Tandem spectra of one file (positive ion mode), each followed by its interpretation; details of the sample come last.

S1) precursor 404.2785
56.050 <16>[C3H6N+]  67.054 <12>[C5H7+]  74.060 <58>[C3H8NO+]  79.054 <11>[C6H7+]  81.070 <13>[C6H9+]  91.054 <13>[C7H7+]  93.070 <15>[C7H9+]  95.085 <10>[C7H11+]  102.055 <53>[C4H8NO2+]  105.070 <12>[C8H9+]  107.085 <9>[C8H11+]  117.070 <12>[C9H9+]  119.085 <13>[C9H11+]  120.065 <100>[C4H10NO3+]  121.101 <9>[C9H13+]  131.085 <17>[C10H11+]  133.101 <10>[C10H13+]  145.101 <13>[C11H13+]  159.117 <9>[C12H15+]  173.132 <8>[C13H17+]  201.164 <10>[C15H21+]  285.220 <8>
ID: Lipid FA 20:5 amide of threonine (C24H37NO4, [M+H]+), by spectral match. (N-acyl amide). Elutes at 4.5 min.

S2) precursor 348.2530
67.055 <34>[C5H7+]  76.039 <100>[C2H6NO2+]  79.054 <23>[C6H7+]  81.070 <46>[C6H9+]  91.054 <32>[C7H7+]  93.070 <38>[C7H9+]  95.085 <43>[C7H11+]  105.070 <53>[C8H9+]  107.085 <29>[C8H11+]  119.085 <48>[C9H11+]  121.101 <35>[C9H13+]  131.085 <33>[C10H11+]  133.101 <42>[C10H13+]  147.117 <29>[C11H15+]  161.132 <26>[C12H17+]  171.117 <25>[C13H15+]  175.148 <35>[C13H19+]  189.164 <59>[C14H21+]  231.211 <25>[C17H27+]  255.210 <46>[C19H27+ (loss of C2H7NO3)]  273.221 <74>[C19H29O+ (loss of C2H5NO2)]  348.254 <41>[precursor]
ID: Ion formula C21H34NO3+; adduct and structure open. Elutes at 4.6 min.

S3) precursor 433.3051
67.054 <10>[C5H7+]  81.070 <13>[C6H9+]  83.060 <15>[C4H7N2+]  84.044 <38>[C4H6NO+]  91.054 <13>[C7H7+]  93.070 <8>[C7H9+]  95.085 <13>[C7H11+]  101.071 <14>[C4H9N2O+]  105.070 <14>[C8H9+]  119.085 <15>[C9H11+]  121.101 <9>[C9H13+]  124.006 <26>  129.066 <44>[C5H9N2O2+]  130.050 <100>[C5H8NO3+]  131.085 <7>[C10H11+]  133.101 <12>[C10H13+]  147.076 <56>[C5H11N2O3+]  169.028 <17>  203.179 <12>[C15H23+]  265.252 <8>[C18H33O+]  269.226 <7>[C20H29+]  287.236 <9>[C20H31O+]
ID: Likely formula C25H40N2O4 ([M+H]+, ion C25H41N2O4+). Likely class: Carboxylic acids and derivatives. Elutes at 4.5 min.

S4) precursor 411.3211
67.054 <2>  69.070 <3>  81.070 <4>  83.060 <13>[C4H7N2+]  83.086 <3>  84.044 <26>[C4H6NO+]  95.085 <4>[C7H11+]  97.101 <3>  101.071 <10>[C4H9N2O+]  102.055 <4>  109.101 <2>  121.101 <3>  129.066 <41>[C5H9N2O2+]  130.050 <100>[C5H8NO3+]  131.053 <2>  135.117 <2>  147.076 <35>[C5H11N2O3+]  148.004 <9>  265.252 <5>[C18H33O+]  282.279 <2>
ID: Likely formula C23H42N2O4 ([M+H]+, ion C23H43N2O4+). Likely class: Carboxylic acids and derivatives. Elutes at 4.7 min.

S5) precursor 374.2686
67.054 <15>[C5H7+]  79.054 <13>[C6H7+]  81.070 <17>[C6H9+]  90.055 <100>[C3H8NO2+]  91.054 <13>[C7H7+]  93.070 <19>[C7H9+]  95.085 <13>[C7H11+]  105.070 <13>[C8H9+]  107.085 <11>[C8H11+]  117.070 <12>[C9H9+]  119.085 <16>[C9H11+]  121.101 <12>[C9H13+]  131.085 <22>[C10H11+]  133.101 <14>[C10H13+]  135.117 <11>[C10H15+]  145.101 <17>[C11H13+]  159.117 <15>[C12H15+]  173.132 <13>[C13H17+]  201.164 <15>[C15H21+]  267.210 <14>[C20H27+]  285.221 <19>  374.270 <13>[precursor]
ID: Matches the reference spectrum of FA 20:5 amide of alanine: C23H35NO3, ion [M+H]+. Belongs to N-acyl amide. Elutes at 4.7 min.

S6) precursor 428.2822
56.050 <29>[C3H6N+]  67.054 <4>[C5H7+]  69.070 <3>  74.024 <45>[C2H4NO2+]  75.026 <26>[C3H7S+]  79.054 <3>  81.070 <6>[C6H9+]  91.054 <4>[C7H7+]  93.070 <5>[C7H9+]  95.085 <6>[C7H11+]  102.055 <7>[C4H8NO2+]  105.070 <7>[C8H9+]  109.101 <4>  119.085 <5>[C9H11+]  131.086 <4>  145.101 <3>  149.027 <16>[C5H9O3S+]  166.053 <100>[C5H12NO3S+]  289.141 <3>  318.279 <10>[C21H36NO+]  364.285 <81>[C22H38NO3+ (loss of CH4OS)]  365.288 <7>
ID: Likely formula C23H41NO4S ([M+H]+, ion C23H42NO4S+). Likely class: Carboxylic acids and derivatives. Elutes at 4.5 min.

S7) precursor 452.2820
56.050 <30>[C3H6N+]  67.054 <6>[C5H7+]  74.024 <57>[C2H4NO2+]  75.026 <33>[C3H7S+]  79.054 <5>[C6H7+]  81.070 <7>[C6H9+]  91.054 <6>[C7H7+]  93.070 <7>[C7H9+]  95.085 <6>[C7H11+]  102.055 <10>[C4H8NO2+]  105.070 <7>[C8H9+]  119.085 <8>[C9H11+]  121.101 <4>[C9H13+]  131.085 <4>[C10H11+]  133.101 <7>[C10H13+]  149.027 <23>[C5H9O3S+]  156.066 <6>[C7H10NO3+]  166.053 <100>[C5H12NO3S+]  203.179 <5>[C15H23+]  287.236 <5>[C20H31O+]  388.284 <50>[C24H38NO3+ (loss of CH4OS)]  389.288 <6>
ID: Likely formula C25H41NO4S ([M+H]+, ion C25H42NO4S+). Likely class: Carboxylic acids and derivatives. Elutes at 4.5 min.

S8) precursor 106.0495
53.039 <3>  60.045 <100>[C2H6NO+ (loss of CH2O2)]  79.054 <53>  80.058 <5>  88.039 <18>[C3H6NO2+ (loss of H2O)]  91.054 <2>  95.049 <26>  103.054 <34>  104.058 <4>  106.050 <5>[precursor]
ID: Ion formula C3H8NO3+; adduct and structure open. Likely class: Carboxylic acids and derivatives. Possibly formed in the source. Elutes at 4.4 min.

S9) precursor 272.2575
57.070 <8>[C4H9+]  62.060 <100>[C2H8NO+]  71.086 <6>[C5H11+]  81.070 <3>[C6H9+]  85.101 <4>[C6H13+]  95.086 <5>[C7H11+]  109.101 <2>  254.247 <4>[C16H32NO+ (loss of H2O)]  255.231 <12>  272.258 <15>[precursor]
ID: Level 2: Myristoyl Ethanolamide | C16H33NO2 | [M+H]+ | CCCCCCCCCCCCCC(=O)NCCO Lipid shorthand: NAE 14:0. The spectrum does not place double bonds or branches. (Organic nitrogen compounds / Organonitrogen compounds). Elutes at 4.5 min.

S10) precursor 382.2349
67.054 <27>[C5H7+]  71.086 <20>[C5H11+]  79.055 <17>[C6H7+]  81.070 <36>[C6H9+]  91.054 <24>[C7H7+]  93.070 <28>[C7H9+]  95.086 <26>[C7H11+]  105.070 <68>[C8H9+]  106.073 <17>  107.086 <17>[C8H11+]  109.101 <17>[C8H13+]  114.055 <100>[C5H8NO2+]  117.070 <17>[C9H9+]  121.101 <17>[C9H13+]  122.097 <34>[C8H12N+]  131.085 <24>[C10H11+]  133.061 <14>  135.116 <19>[C10H15+]  145.102 <17>[C11H13+]  280.263 <36>  308.258 <14>  382.236 <31>[precursor]
ID: Ion formula C22H33NNaO3+; adduct and structure open. Another ion of the same compound would help confirm this. Elutes at 4.6 min.

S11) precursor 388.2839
67.055 <11>[C5H7+]  79.054 <10>[C6H7+]  81.070 <11>[C6H9+]  86.060 <100>[C4H8NO+]  87.044 <20>[C4H7O2+]  91.054 <11>[C7H7+]  93.070 <13>[C7H9+]  95.086 <9>[C7H11+]  104.071 <38>[C4H10NO2+]  105.070 <9>[C8H9+]  107.085 <8>[C8H11+]  117.070 <8>[C9H9+]  119.086 <9>[C9H11+]  121.101 <6>[C9H13+]  131.086 <12>[C10H11+]  133.101 <8>[C10H13+]  135.117 <5>[C10H15+]  145.101 <9>[C11H13+]  147.117 <5>[C11H15+]  159.117 <7>[C12H15+]  173.133 <5>[C13H17+]  201.164 <5>[C15H21+]
ID: Likely formula C24H37NO3 ([M+H]+, ion C24H38NO3+). Likely class: Carboxylic acids and derivatives. Elutes at 4.6 min.

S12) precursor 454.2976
56.050 <30>[C3H6N+]  57.070 <8>[C4H9+]  71.086 <6>[C5H11+]  74.024 <52>[C2H4NO2+]  75.027 <32>[C3H7S+]  76.039 <10>[C2H6NO2+]  81.070 <7>[C6H9+]  85.101 <6>[C6H13+]  89.060 <34>  95.085 <7>[C7H11+]  101.071 <7>  102.055 <8>[C4H8NO2+]  105.070 <6>[C8H9+]  133.061 <24>  133.086 <20>  149.027 <23>[C5H9O3S+]  166.053 <100>[C5H12NO3S+]  283.175 <10>  294.279 <7>[C19H36NO+]  344.294 <7>[C23H38NO+]  390.301 <62>[C24H40NO3+ (loss of CH4OS)]  391.305 <6>
ID: Likely formula C25H43NO4S ([M+H]+, ion C25H44NO4S+). Likely class: Carboxylic acids and derivatives. Elutes at 4.6 min.

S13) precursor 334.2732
62.060 <100>[C2H8NO+]  67.054 <18>[C5H7+]  69.070 <6>[C5H9+]  79.054 <11>[C6H7+]  81.070 <18>[C6H9+]  91.054 <13>[C7H7+]  93.070 <17>[C7H9+]  95.085 <14>[C7H11+]  105.070 <16>[C8H9+]  107.085 <10>[C8H11+]  119.085 <15>[C9H11+]  121.101 <12>[C9H13+]  131.085 <9>[C10H11+]  133.101 <15>[C10H13+]  147.117 <8>[C11H15+]  161.132 <7>[C12H17+]  171.117 <7>[C13H15+]  189.164 <12>[C14H21+]  231.211 <7>[C17H27+]  255.210 <7>[C19H27+ (loss of C2H9NO2)]  273.221 <8>[C19H29O+ (loss of C2H7NO)]  334.274 <9>[precursor]
ID: Level 3: NAE 19:4 | C21H35NO2 | [M+H]+. Elutes at 4.6 min.

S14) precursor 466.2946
67.055 <12>  79.054 <11>[C6H7+]  81.070 <13>[C6H9+]  91.054 <14>[C7H7+]  93.070 <12>[C7H9+]  95.085 <9>[C7H11+]  105.070 <16>[C8H9+]  117.070 <9>[C9H9+]  119.049 <9>[C8H7O+]  119.085 <11>[C9H11+]  121.101 <8>[C9H13+]  123.044 <14>[C7H7O2+]  131.085 <15>[C10H11+]  133.101 <9>[C10H13+]  136.076 <100>[C8H10NO+]  145.101 <12>[C11H13+]  147.044 <10>[C9H7O2+]  159.117 <9>[C12H15+]  165.055 <67>[C9H9O3+]  182.081 <59>[C9H12NO3+]  201.164 <10>[C15H21+]  285.221 <8>[C20H29O+]
ID: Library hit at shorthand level: FA 20:5 amide of tyrosine | C29H39NO4 | [M+H]+. Belongs to N-acyl amide. Elutes at 4.7 min.

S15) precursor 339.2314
67.055 <16>[C5H7+]  81.070 <21>[C6H9+]  91.054 <21>[C7H7+]  93.070 <23>[C7H9+]  95.085 <18>[C7H11+]  105.070 <21>[C8H9+]  117.070 <20>[C9H9+]  119.086 <23>[C9H11+]  131.085 <23>[C10H11+]  141.070 <16>[C11H9+]  143.085 <18>[C11H11+]  145.101 <16>[C11H13+]  155.086 <19>[C12H11+]  157.101 <20>[C12H13+]  169.101 <26>[C13H13+]  183.117 <20>[C14H15+]  197.132 <19>[C15H17+]  211.148 <17>[C16H19+]  265.194 <18>[C20H25+ (loss of C3H6O2)]  289.194 <20>[C22H25+ (loss of CH6O2)]  307.205 <29>[C22H27O+ (loss of CH4O)]  339.232 <100>[precursor]
ID: Ion formula C23H31O2+; adduct and structure open. Elutes at 4.6 min.

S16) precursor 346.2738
62.060 <100>[C2H8NO+]  67.054 <16>[C5H7+]  79.054 <14>[C6H7+]  81.070 <16>[C6H9+]  91.054 <14>[C7H7+]  93.070 <19>[C7H9+]  95.085 <14>[C7H11+]  105.070 <12>[C8H9+]  107.085 <11>[C8H11+]  109.101 <6>[C8H13+]  117.070 <9>[C9H9+]  119.085 <14>[C9H11+]  121.101 <10>[C9H13+]  131.085 <15>[C10H11+]  133.101 <11>[C10H13+]  135.117 <7>[C10H15+]  145.101 <12>[C11H13+]  147.117 <7>[C11H15+]  159.117 <10>[C12H15+]  173.132 <7>[C13H17+]  201.164 <7>[C15H21+]  346.274 <7>[precursor]
ID: N-acylethanolamine; NAE 20:5; C22H35NO2; [M+H]+. The chain is known only by its carbons and double bonds. Elutes at 4.5 min.

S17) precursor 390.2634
60.045 <45>[C2H6NO+]  67.055 <14>[C5H7+]  79.054 <13>[C6H7+]  81.070 <15>[C6H9+]  88.039 <18>[C3H6NO2+]  91.054 <15>[C7H7+]  93.070 <18>[C7H9+]  95.085 <12>[C7H11+]  105.070 <12>[C8H9+]  106.050 <100>[C3H8NO3+]  107.085 <10>[C8H11+]  117.070 <12>[C9H9+]  119.085 <14>[C9H11+]  121.101 <9>[C9H13+]  131.085 <18>[C10H11+]  133.101 <11>[C10H13+]  135.117 <8>[C10H15+]  145.101 <15>[C11H13+]  159.117 <11>[C12H15+]  173.132 <10>[C13H17+]  201.164 <11>[C15H21+]  285.221 <11>[C20H29O+]
ID: Likely formula C23H35NO4 ([M+H]+, ion C23H36NO4+). Likely class: Carboxylic acids and derivatives. Elutes at 4.4 min.

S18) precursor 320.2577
62.060 <100>[C2H8NO+]  67.055 <14>[C5H7+]  69.070 <5>[C5H9+]  79.054 <10>[C6H7+]  81.070 <16>[C6H9+]  91.054 <10>[C7H7+]  93.070 <17>[C7H9+]  95.086 <13>[C7H11+]  105.070 <12>[C8H9+]  107.086 <11>[C8H11+]  109.101 <6>[C8H13+]  119.086 <13>[C9H11+]  121.101 <11>[C9H13+]  131.086 <6>[C10H11+]  133.101 <11>[C10H13+]  135.117 <8>[C10H15+]  147.117 <9>[C11H15+]  159.117 <6>[C12H15+]  161.132 <11>[C12H17+]  175.148 <12>[C13H19+]  259.205 <6>[C18H27O+ (loss of C2H7NO)]  320.259 <8>[precursor]
ID: NAE 18:4, C20H33NO2, [M+H]+; N-acylethanolamine by its class-specific fragments. Elutes at 4.3 min.

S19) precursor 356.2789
56.050 <10>[C3H6N+]  67.054 <3>[C5H7+]  69.070 <4>[C5H9+]  74.060 <36>[C3H8NO+]  81.070 <5>[C6H9+]  83.086 <3>[C6H11+]  93.070 <3>[C7H9+]  95.085 <3>[C7H11+]  102.055 <39>[C4H8NO2+]  105.070 <4>  120.065 <100>[C4H10NO3+]  121.101 <3>[C9H13+]  135.117 <2>[C10H15+]  338.268 <2>[C20H36NO3+ (loss of H2O)]
ID: [M+H]+ of FA 16:1 amide of threonine, C20H37NO4; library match, given at the level the spectrum supports. Ambiguous: FA 16:1 amide of homoserine fits too. Belongs to N-acyl amide. Elutes at 4.6 min.

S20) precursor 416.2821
56.050 <29>[C3H6N+]  67.055 <6>[C5H7+]  73.029 <6>[C3H5O2+]  74.024 <44>[C2H4NO2+]  75.026 <25>[C3H7S+]  81.070 <10>[C6H9+]  89.060 <11>  95.085 <10>[C7H11+]  102.055 <8>[C4H8NO2+]  105.070 <6>[C8H9+]  109.101 <6>[C8H13+]  126.022 <34>[C2H8NO3S+]  128.018 <13>  130.050 <8>[C5H8NO3+]  135.117 <5>[C10H15+]  149.027 <17>[C5H9O3S+]  166.053 <100>[C5H12NO3S+]  290.255 <8>  306.278 <10>[C20H36NO+]  352.285 <86>[C21H38NO3+ (loss of CH4OS)]  353.288 <7>  416.283 <10>[precursor]
ID: Likely formula C22H41NO4S ([M+H]+, ion C22H42NO4S+). Likely class: Carboxylic acids and derivatives. Elutes at 4.6 min.

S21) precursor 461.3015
67.055 <7>[C5H7+]  74.060 <18>[C3H8NO+]  79.054 <5>[C6H7+]  81.070 <9>[C6H9+]  84.081 <5>[C5H10N+]  91.054 <6>[C7H7+]  93.070 <10>[C7H9+]  95.085 <8>[C7H11+]  102.055 <13>[C4H8NO2+]  105.070 <17>[C8H9+]  113.071 <5>[C5H9N2O+]  117.070 <5>[C9H9+]  119.085 <7>[C9H11+]  120.065 <38>[C4H10NO3+]  121.101 <5>[C9H13+]  130.050 <11>[C5H8NO3+]  131.086 <9>[C10H11+]  133.101 <5>[C10H13+]  135.117 <5>[C10H15+]  145.101 <7>[C11H13+]  159.076 <100>[C6H11N2O3+]  443.291 <10>[C26H39N2O4+ (loss of H2O)]
ID: Likely formula C26H40N2O5 ([M+H]+, ion C26H41N2O5+). Likely class: Carboxylic acids and derivatives. Elutes at 4.3 min.
Ranked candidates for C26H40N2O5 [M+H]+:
0.20 CCC=CCC=CCC=CCC=CCC=CCCCC(=O)NCC(=O)NC(C(=O)O)C(C)O (in silico)
0.80 other

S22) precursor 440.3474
67.055 <8>[C5H7+]  69.070 <9>[C5H9+]  70.065 <30>[C4H8N+]  81.070 <11>[C6H9+]  83.086 <7>[C6H11+]  84.081 <5>  93.070 <6>[C7H9+]  95.085 <12>[C7H11+]  97.101 <6>[C7H13+]  105.070 <18>  109.101 <7>[C8H13+]  113.071 <37>[C5H9N2O+]  114.055 <10>[C5H8NO2+]  115.087 <19>[C5H11N2O+]  121.101 <9>[C9H13+]  122.096 <13>  135.117 <7>[C10H15+]  144.065 <5>  158.081 <5>  159.076 <100>[C6H11N2O3+]  265.252 <7>  423.322 <21>
ID: C24H45N3O4, [M+H]+: FA 18:1 amide of citrulline or an isomer (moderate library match). Class: N-acyl amide. Elutes at 4.7 min.

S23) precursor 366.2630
60.045 <34>[C2H6NO+]  67.055 <15>[C5H7+]  69.070 <9>[C5H9+]  79.054 <15>[C6H7+]  81.070 <19>[C6H9+]  88.039 <14>[C3H6NO2+]  91.054 <20>[C7H7+]  93.070 <19>[C7H9+]  95.085 <16>[C7H11+]  105.070 <15>[C8H9+]  106.050 <100>[C3H8NO3+]  107.085 <13>[C8H11+]  117.070 <19>[C9H9+]  119.085 <15>[C9H11+]  121.101 <12>[C9H13+]  129.070 <14>[C10H9+]  131.085 <20>[C10H11+]  133.101 <10>[C10H13+]  143.085 <14>[C11H11+]  145.101 <12>[C11H13+]  157.101 <9>[C12H13+]  169.101 <8>[C13H13+]
ID: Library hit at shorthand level: FA 18:3 amide of serine | C21H35NO4 | [M+H]+. Class: N-acyl amide. Elutes at 4.4 min.

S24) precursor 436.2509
67.054 <9>  81.070 <13>  91.054 <9>[C7H7+]  93.070 <12>[C7H9+]  95.086 <9>[C7H11+]  105.070 <11>[C8H9+]  107.085 <9>[C8H11+]  117.070 <9>[C9H9+]  119.085 <12>[C9H11+]  121.101 <10>[C9H13+]  126.022 <100>[C2H8NO3S+]  131.085 <15>[C10H11+]  133.101 <12>[C10H13+]  145.101 <12>[C11H13+]  147.117 <9>[C11H15+]  148.004 <11>  159.117 <11>[C12H15+]  173.132 <10>[C13H17+]  175.148 <11>[C13H19+]  293.226 <15>[C22H29+]  311.236 <30>[C22H31O+]  436.251 <23>[precursor]
ID: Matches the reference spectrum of FA 22:6 amide of taurine: C24H37NO4S, ion [M+H]+. (N-acyl amide). Elutes at 4.4 min.

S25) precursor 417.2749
67.055 <49>[C5H7+]  76.039 <99>[C2H6NO2+]  79.054 <36>[C6H7+]  81.070 <55>[C6H9+]  91.054 <38>[C7H7+]  93.070 <54>[C7H9+]  95.086 <55>[C7H11+]  105.070 <71>[C8H9+]  107.086 <35>[C8H11+]  117.070 <43>[C9H9+]  119.085 <47>[C9H11+]  121.101 <35>[C9H13+]  122.096 <37>[C8H12N+]  126.022 <26>  131.086 <52>[C10H11+]  133.061 <100>[C4H9N2O3+]  133.101 <39>[C10H13+]  145.101 <42>[C11H13+]  159.117 <31>[C12H15+]  173.133 <29>[C13H17+]  201.164 <31>[C15H21+]  314.247 <37>[C21H32NO+]
ID: Likely formula C24H36N2O4 ([M+H]+, ion C24H37N2O4+). Likely class: Carboxylic acids and derivatives. Elutes at 4.4 min.

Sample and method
Source given for the study: environmental samples
Mass spectrometer: Q Exactive
Preparation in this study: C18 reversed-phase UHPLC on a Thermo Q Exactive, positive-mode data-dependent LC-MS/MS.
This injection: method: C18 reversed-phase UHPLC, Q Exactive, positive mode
Study: EMP 500 Metabolomics
Keywords: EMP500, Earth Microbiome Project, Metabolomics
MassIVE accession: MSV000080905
